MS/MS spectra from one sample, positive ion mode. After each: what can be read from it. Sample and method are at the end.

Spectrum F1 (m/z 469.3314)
large, > 40 %: m/z 451.320 [C30H43O3+ (loss of H2O)], 469.329 [C30H45O4+ (precursor)]
medium, 10–40 %: m/z 133.101 [C10H13+], 159.117 [C12H15+], 161.131, 261.152, 275.166 [C17H23O3+], 423.329 [C29H43O2+ (loss of CH2O2)], 439.323 [C29H43O3+ (loss of CH2O)], 452.330
What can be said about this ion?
The ion is C30H45O4+. (p = 0.98). Observed at 6.2 min.

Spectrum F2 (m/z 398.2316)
large, > 40 %: m/z 257.212 [C15H29O3+], 398.229 [C17H37NO7P+ (precursor)]
medium, 10–40 %: m/z 226.220, 396.275
small, ≤ 10 %: m/z 83.084, 105.071 [C8H9+], 205.161, 258.215, 380.219 [C17H35NO6P+ (loss of H2O)], 396.315
Best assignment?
[M+H]+ of LPE 12:0, C17H36NO7P (rule-based lipid annotation). Observed at 5.8 min.

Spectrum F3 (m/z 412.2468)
large, > 40 %: m/z 271.228 [C16H31O3+]
medium, 10–40 %: m/z 159.114, 240.234 [C15H30NO+], 272.233, 394.233 [C18H37NO6P+ (loss of H2O)], 395.245, 410.283, 412.246 [C18H39NO7P+ (precursor)]
small, ≤ 10 %: m/z 119.085 [C9H11+], 397.309
Best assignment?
[M+H]+ of LPE 13:0, C18H38NO7P (rule-based lipid annotation). Observed at 6.1 min.

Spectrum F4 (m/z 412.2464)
large, > 40 %: m/z 271.228 [C16H31O3+]
medium, 10–40 %: m/z 272.233, 357.284, 410.268, 412.242 [C18H39NO7P+ (precursor)]
small, ≤ 10 %: m/z 133.105, 240.235, 393.286, 397.319, 410.302
What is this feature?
lysophosphatidylethanolamine; LPE 13:0; C18H38NO7P; [M+H]+. Observed at 6.0 min.

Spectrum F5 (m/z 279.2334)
large, > 40 %: m/z 279.233 [C18H31O2+ (precursor)]
medium, 10–40 %: m/z 81.069, 95.085 [C7H11+], 109.102 [C8H13+], 261.221 [C18H29O+ (loss of H2O)]
small, ≤ 10 %: m/z 83.083, 123.120, 133.104, 137.132 [C10H17+], 243.213 [C18H27+ (loss of 2 H2O)]
Which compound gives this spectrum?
The ion is C18H31O2+. Possibly formed in the source. (p = 1.00). Observed at 6.1 min.

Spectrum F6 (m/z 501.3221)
large, > 40 %: m/z 483.312 [C30H43O5+ (loss of H2O)], 501.322 [C30H45O6+ (precursor)]
medium, 10–40 %: m/z 185.134 [C14H17+], 199.152, 419.297 [C29H39O2+ (loss of CH6O4)], 437.309 [C29H41O3+ (loss of CH2O2 + H2O)], 455.314 [C29H43O4+ (loss of CH2O2)], 465.299 [C30H41O4+ (loss of 2 H2O)], 484.314, 485.330
Which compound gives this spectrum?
The ion is C30H45O6+. (p = 1.00). Observed at 6.2 min.

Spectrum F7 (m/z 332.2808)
large, > 40 %: m/z 279.232 [C18H31O2+ (loss of 2 H2O + NH3)], 297.243 [C18H33O3+ (loss of H2O + NH3)]
medium, 10–40 %: m/z 95.086 [C7H11+], 109.099, 123.118 [C9H15+], 173.117 [C9H17O3+], 261.221 [C18H29O+ (loss of H9NO3)], 280.235, 315.256 [C18H35O4+ (loss of NH3)], 320.173
What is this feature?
Ion C18H38NO4+, likely [M+NH4]+ of C18H34O4; structure open. (p = 0.94). Observed at 6.1 min.

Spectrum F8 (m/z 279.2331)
large, > 40 %: m/z 279.233 [C18H31O2+ (precursor)]
medium, 10–40 %: m/z 81.070 [C6H9+], 95.085 [C7H11+], 109.100 [C8H13+], 121.100, 243.215, 261.224 [C18H29O+ (loss of H2O)]
small, ≤ 10 %: m/z 137.133 [C10H17+], 161.134 [C12H17+], 179.146
Which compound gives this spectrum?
The ion is C18H31O2+. Possibly formed in the source. (p = 1.00) May be an in-source fragment of F7. Observed at 6.1 min.

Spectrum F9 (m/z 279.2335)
large, > 40 %: m/z 279.234 [C18H31O2+ (precursor)]
medium, 10–40 %: m/z 81.069 [C6H9+], 109.101 [C8H13+], 261.222 [C18H29O+ (loss of H2O)]
small, ≤ 10 %: m/z 93.069 [C7H9+], 95.086 [C7H11+], 121.102 [C9H13+], 135.117 [C10H15+], 145.098, 262.226
Which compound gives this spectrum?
The ion is C18H31O2+. Possibly formed in the source. (p = 0.99) Possibly an in-source product of F7. Observed at 6.1 min.

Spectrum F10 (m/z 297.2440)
large, > 40 %: m/z 279.234 [C18H31O2+ (loss of H2O)], 297.244 [C18H33O3+ (precursor)]
medium, 10–40 %: m/z 81.069 [C6H9+], 95.085 [C7H11+], 109.100 [C8H13+], 121.102 [C9H13+], 123.116 [C9H15+], 135.116 [C10H15+], 261.222 [C18H29O+ (loss of 2 H2O)], 280.236
What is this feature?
The ion is C18H33O3+. (p = 1.00). Observed at 6.1 min.

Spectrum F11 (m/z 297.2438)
large, > 40 %: m/z 279.234 [C18H31O2+ (loss of H2O)], 297.244 [C18H33O3+ (precursor)]
medium, 10–40 %: m/z 81.068, 95.084, 109.100 [C8H13+], 261.221 [C18H29O+ (loss of 2 H2O)], 280.237
small, ≤ 10 %: m/z 121.100, 135.118 [C10H15+], 137.132 [C10H17+]
Identity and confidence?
The ion is C18H33O3+. Possibly formed in the source. (p = 1.00). Observed at 6.1 min.

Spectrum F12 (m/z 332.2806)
large, > 40 %: m/z 279.234 [C18H31O2+ (loss of 2 H2O + NH3)], 297.245 [C18H33O3+ (loss of H2O + NH3)]
medium, 10–40 %: m/z 81.068, 95.084, 109.102 [C8H13+], 121.100, 261.222 [C18H29O+ (loss of H9NO3)], 280.235, 298.248, 315.252 [C18H35O4+ (loss of NH3)]
Best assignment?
Ion C18H38NO4+, likely [M+NH4]+ of C18H34O4; structure open. (p = 0.97). Observed at 6.1 min.

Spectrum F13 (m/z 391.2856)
large, > 40 %: m/z 327.271, 373.275 [C24H37O3+ (loss of H2O)]
medium, 10–40 %: m/z 215.180, 328.273, 355.264 [C24H35O2+ (loss of 2 H2O)], 374.279, 391.286 [C24H39O4+ (precursor)]
small, ≤ 10 %: m/z 147.117, 309.259 [C23H33+ (loss of CH6O4)], 337.250
Identity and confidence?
[M+H]+ of C24H38O4. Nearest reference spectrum 12-Ketolithocholic acid, C12CCC3CC(O)CCC3(C)C1CC(=O)C1(C)C(C(C)CCC(=O)O)CCC21; the fit is partial, so an isomer is as likely. The spectrum does not separate it from 3a,7k-chenodeoxy-cholic-acid (CC(CCC(=O)O)C1CCC2C3C(=O)CC4CC(O)CCC4(C)C3CCC12C). Observed at 5.8 min.

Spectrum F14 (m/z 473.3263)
large, > 40 %: m/z 455.317 [C29H43O4+ (loss of H2O)], 473.328 [C29H45O5+ (precursor)]
medium, 10–40 %: m/z 177.165 [C13H21+], 187.150 [C14H19+], 409.312 [C28H41O2+ (loss of CH2O2 + H2O)], 427.324 [C28H43O3+ (loss of CH2O2)], 437.307 [C29H41O3+ (loss of 2 H2O)], 453.339, 456.318, 471.351
Identity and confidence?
The ion is C29H45O5+. (p = 0.99). Observed at 6.1 min.

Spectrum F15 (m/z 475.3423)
large, > 40 %: m/z 187.148 [C14H19+], 233.156 [C15H21O2+], 439.322 [C29H43O3+ (loss of 2 H2O)], 457.333 [C29H45O4+ (loss of H2O)], 475.344 [C29H47O5+ (precursor)]
medium, 10–40 %: m/z 145.101 [C11H13+], 173.133 [C13H17+], 175.150 [C13H19+], 393.317 [C28H41O+ (loss of CH6O4)], 421.313 [C29H41O2+ (loss of 3 H2O)]
What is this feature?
Ion C29H47O5+, likely [M+H]+ of C29H46O5; structure open. (p = 0.97). Observed at 5.6 min.

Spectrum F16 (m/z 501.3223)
large, > 40 %: m/z 483.312 [C30H43O5+ (loss of H2O)], 501.322 [C30H45O6+ (precursor)]
medium, 10–40 %: m/z 119.085 [C9H11+], 159.117 [C12H15+], 187.150, 437.303 [C29H41O3+ (loss of CH2O2 + H2O)], 455.318 [C29H43O4+ (loss of CH2O2)], 465.306, 484.314, 485.330
Identity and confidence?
The ion is C30H45O6+. (p = 1.00). Observed at 6.2 min.

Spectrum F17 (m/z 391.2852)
large, > 40 %: m/z 355.265 [C24H35O2+ (loss of 2 H2O)], 373.272 [C24H37O3+ (loss of H2O)]
medium, 10–40 %: m/z 147.119, 213.166 [C16H21+], 337.255 [C24H33O+ (loss of 3 H2O)], 356.267, 371.258, 374.276, 389.272, 391.288 [C24H39O4+ (precursor)]
Annotation?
The ion is C24H39O4+. Likely class: Steroids and steroid derivatives. (p = 1.00). Observed at 5.6 min.

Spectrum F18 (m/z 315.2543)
large, > 40 %: m/z 279.233 [C18H31O2+ (loss of 2 H2O)]
medium, 10–40 %: m/z 81.069 [C6H9+], 95.085 [C7H11+], 109.100 [C8H13+], 123.117 [C9H15+], 261.222 [C18H29O+ (loss of 3 H2O)], 280.236, 297.243 [C18H33O3+ (loss of H2O)]
small, ≤ 10 %: m/z 173.118, 298.247
What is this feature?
Level 3: related to FA 18:2;O, with +H2O (+18.0106 Da). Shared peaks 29, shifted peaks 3. That gives C18H35O4+. Treat the relationship as a lead only. Observed at 6.1 min.

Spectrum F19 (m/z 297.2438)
large, > 40 %: m/z 279.233 [C18H31O2+ (loss of H2O)], 297.243 [C18H33O3+ (precursor)]
medium, 10–40 %: m/z 81.069 [C6H9+], 95.085 [C7H11+], 109.101 [C8H13+], 121.102 [C9H13+], 123.118 [C9H15+], 261.221 [C18H29O+ (loss of 2 H2O)], 280.237
small, ≤ 10 %: m/z 133.102 [C10H13+]
Annotation?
The ion is C18H33O3+. (p = 1.00) Co-elutes with F18, which gives this ion as a fragment: possibly formed in the source. Observed at 6.1 min.

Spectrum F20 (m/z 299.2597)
large, > 40 %: m/z 83.084, 97.101 [C7H13+], 111.115, 263.238 [C18H31O+ (loss of 2 H2O)], 281.247 [C18H33O2+ (loss of H2O)]
medium, 10–40 %: m/z 109.099, 121.101 [C9H13+], 147.116 [C11H15+], 165.126, 299.259 [C18H35O3+ (precursor)]
Which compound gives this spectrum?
The ion is C18H35O3+. (p = 0.98). Observed at 5.9 min.
Candidates for C18H34O3 [M+H]+, with the chance of each: 10% FA 18:1+1O, CCCCCCCCC1OC1CCCCCCCC(=O)O; 90% not listed

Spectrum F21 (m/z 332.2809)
large, > 40 %: m/z 279.234 [C18H31O2+ (loss of 2 H2O + NH3)], 297.244 [C18H33O3+ (loss of H2O + NH3)]
medium, 10–40 %: m/z 81.068, 95.086 [C7H11+], 123.117 [C9H15+], 173.119 [C9H17O3+], 261.224 [C18H29O+ (loss of H9NO3)], 280.236, 298.246, 315.257
Which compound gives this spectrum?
Ion C18H38NO4+, likely [M+NH4]+ of C18H34O4; structure open. (p = 0.97). Observed at 6.1 min.

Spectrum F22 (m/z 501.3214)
large, > 40 %: m/z 483.308 [C30H43O5+ (loss of H2O)], 485.327, 501.322 [C30H45O6+ (precursor)]
medium, 10–40 %: m/z 119.085 [C9H11+], 159.117 [C12H15+], 355.227 [C23H31O3+], 449.307, 455.314 [C29H43O4+ (loss of CH2O2)], 465.305 [C30H41O4+ (loss of 2 H2O)], 484.313
Best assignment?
The ion is C30H45O6+. (p = 0.95). Observed at 6.2 min.

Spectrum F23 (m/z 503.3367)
large, > 40 %: m/z 467.318 [C30H43O4+ (loss of 2 H2O)], 485.327 [C30H45O5+ (loss of H2O)]
medium, 10–40 %: m/z 173.133 [C13H17+], 187.149 [C14H19+], 201.168, 233.154 [C15H21O2+], 421.309 [C29H41O2+ (loss of CH6O4)], 439.322 [C29H43O3+ (loss of CH2O2 + H2O)], 457.333 [C29H45O4+ (loss of CH2O2)], 503.337 [C30H47O6+ (precursor)]
Annotation?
The ion is C30H47O6+. Likely class: Prenol lipids. (p = 1.00). Observed at 5.6 min.

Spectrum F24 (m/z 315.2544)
large, > 40 %: m/z 279.234 [C18H31O2+ (loss of 2 H2O)]
medium, 10–40 %: m/z 81.069, 95.085 [C7H11+], 109.101 [C8H13+], 123.117 [C9H15+], 261.222 [C18H29O+ (loss of 3 H2O)], 280.236, 297.244 [C18H33O3+ (loss of H2O)]
small, ≤ 10 %: m/z 137.133 [C10H17+], 298.246
Which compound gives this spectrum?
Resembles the [M+H]+ spectrum of FA 18:2;O (m/z 297.2424); the precursor differs by +H2O. 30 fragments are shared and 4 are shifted. Ion formula C18H35O4+. The link is tentative. Observed at 6.1 min.

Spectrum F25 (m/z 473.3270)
large, > 40 %: m/z 473.326 [C29H45O5+ (precursor)]
medium, 10–40 %: m/z 159.119, 187.149 [C14H19+], 409.311 [C28H41O2+ (loss of CH2O2 + H2O)], 411.324 [C28H43O2+ (loss of CH2O3)], 427.321 [C28H43O3+ (loss of CH2O2)], 437.305 [C29H41O3+ (loss of 2 H2O)], 439.319, 455.316 [C29H43O4+ (loss of H2O)], 457.332
What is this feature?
The ion is C29H45O5+. (p = 1.00). Observed at 5.6 min.

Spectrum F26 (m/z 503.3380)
large, > 40 %: m/z 467.318 [C30H43O4+ (loss of 2 H2O)], 485.325 [C30H45O5+ (loss of H2O)]
medium, 10–40 %: m/z 145.102 [C11H13+], 187.148 [C14H19+], 247.169 [C16H23O2+], 287.185 [C15H27O5+], 421.310 [C29H41O2+ (loss of CH6O4)], 439.322 [C29H43O3+ (loss of CH2O2 + H2O)], 486.328, 503.339 [C30H47O6+ (precursor)]
What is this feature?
The ion is C30H47O6+. Likely class: Prenol lipids. (p = 1.00). Observed at 5.6 min.

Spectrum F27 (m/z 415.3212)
large, > 40 %: m/z 397.314 [C27H41O2+ (loss of H2O)], 415.320 [C27H43O3+ (precursor)]
medium, 10–40 %: m/z 95.084, 145.102 [C11H13+], 199.150, 289.219 [C19H29O2+], 357.286, 398.327, 413.276, 413.306
Best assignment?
The ion is C27H43O3+. (p = 0.99). Observed at 5.8 min.

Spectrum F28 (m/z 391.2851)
large, > 40 %: m/z 355.264 [C24H35O2+ (loss of 2 H2O)], 373.272 [C24H37O3+ (loss of H2O)]
medium, 10–40 %: m/z 161.135, 213.165 [C16H21+], 356.268, 371.259, 389.271, 391.285 [C24H39O4+ (precursor)]
small, ≤ 10 %: m/z 145.100 [C11H13+], 353.251
Best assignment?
The ion is C24H39O4+. Likely class: Steroids and steroid derivatives. (p = 1.00). Observed at 5.6 min.

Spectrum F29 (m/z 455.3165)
large, > 40 %: m/z 437.305 [C29H41O3+ (loss of H2O)], 455.317 [C29H43O4+ (precursor)]
medium, 10–40 %: m/z 159.118 [C12H15+], 175.150 [C13H19+], 187.149 [C14H19+], 261.150 [C16H21O3+], 289.180 [C18H25O3+], 409.312 [C28H41O2+ (loss of CH2O2)], 425.306 [C28H41O3+ (loss of CH2O)], 438.307
Best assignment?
The ion is C29H43O4+. (p = 1.00). Observed at 5.5 min.

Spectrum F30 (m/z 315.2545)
large, > 40 %: m/z 279.233 [C18H31O2+ (loss of 2 H2O)]
medium, 10–40 %: m/z 81.069, 95.085 [C7H11+], 109.101 [C8H13+], 123.117 [C9H15+], 173.119, 261.223 [C18H29O+ (loss of 3 H2O)], 280.236, 297.243 [C18H33O3+ (loss of H2O)]
small, ≤ 10 %: m/z 298.248
What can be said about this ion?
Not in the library, but it fragments like FA 18:2;O offset by +18.0106 = +H2O. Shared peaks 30, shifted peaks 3. That gives C18H35O4+. Treat the relationship as a lead only. Observed at 6.1 min.

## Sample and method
Organism: Mus musculus
Mass spectrometer: maXis
This injection: health: NASH, CD8KO; method: reverse phase C18, ESI positive, maXis Impact HD; strain: C57Bl/6; extract: ethanol-water (9:1); genotype: Cd8a knockout; time: 6 months; treatment: normal chow diet; antibiotics: none; material: feces
Dataset: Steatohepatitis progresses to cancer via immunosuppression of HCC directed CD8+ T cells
